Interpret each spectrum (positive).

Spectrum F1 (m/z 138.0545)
78.0344:4[C5H4N+] 91.0547:10 92.0238:23 92.0500:22[C6H6N+] 93.0578:6 94.0401:5 94.0650:34[C6H8N+] 96.0446:6[C5H6NO+] 109.0496:8 110.0594:13[C6H8NO+] 119.0348:100 120.0382:11 136.0611:60 138.0544:59[precursor]
Call: The ion is C7H8NO2+. Class: Pyridines and derivatives. Confidence 1.00. Retention 18 s.

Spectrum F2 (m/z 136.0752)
91.0545:100[C7H7+] 92.0256:8 92.0573:11 94.0408:8 103.0552:5 105.0446:5 107.0485:58[C7H7O+] 108.0526:7 109.0512:6 117.0563:11 118.0642:4[C8H8N+] 119.0349:70 121.0635:4
Call: The ion is C8H10NO+. Possibly formed in the source. Confidence 0.91. Retention 20 s.

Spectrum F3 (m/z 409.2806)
86.0983:5 100.0745:9[C5H10NO+] 123.0451:9[C7H7O2+] 129.1029:6 130.0491:6[C5H8NO3+] 136.0616:9 147.0754:6[C5H11N2O3+] 152.0571:5 165.0537:8[C9H9O3+] 171.1479:21[C9H19N2O+] 203.0457:4[C10H7N2O3+] 203.1400:15 222.1119:100[C12H16NO3+] 223.1146:14 229.0315:10 293.1860:25[C16H25N2O3+] 294.1887:6 409.2813:33[precursor]
Call: Ion C21H37N4O4+, likely [M+H]+ of C21H36N4O4; structure open. Confidence 0.92. Retention 25 s.
Chance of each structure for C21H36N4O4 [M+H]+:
  CC(=O)NCCCNCCCCNCCCNC(=O)CCc1ccc(O)c(O)c1 (in silico) (20%)
  CC(=O)NCCCNCCCCN(CCCN)C(=O)CCc1ccc(O)c(O)c1 (in silico) (3%)
  something else (77%)

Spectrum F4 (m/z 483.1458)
136.0739:2 153.0545:2[C8H9O3+] 210.0183:3 249.1599:2 337.0876:19[C14H18NaO8+] 338.0940:3 483.1456:100[precursor]
Call: Ion C20H28NaO12+, likely [M+Na]+ of C20H28O12; structure open. This ion alone may not settle the call. Confidence 0.93. Retention 75 s.

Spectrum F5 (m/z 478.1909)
71.0502:6[C4H7O+] 85.0284:19[C4H5O2+] 107.0500:18[C7H7O+] 129.0536:27[C6H9O3+] 133.0532:5 135.0430:56[C8H7O2+] 136.0469:8 147.0656:13[C6H11O4+] 153.0526:100[C8H9O3+] 154.0575:12 195.0099:25 196.0149:18 197.0128:7 337.0884:7
Call: Ion C20H32NO12+, likely [M+NH4]+ of C20H28O12; structure open. Class: Organooxygen compounds. Confidence 1.00. Retention 75 s.

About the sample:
Species: Solanum tuberosum
MS platform: maXis
Preparation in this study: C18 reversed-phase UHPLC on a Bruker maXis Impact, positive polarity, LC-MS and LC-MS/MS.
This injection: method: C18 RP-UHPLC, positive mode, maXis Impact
Data set: Food potato 2018
Keywords: Food, potato
Repository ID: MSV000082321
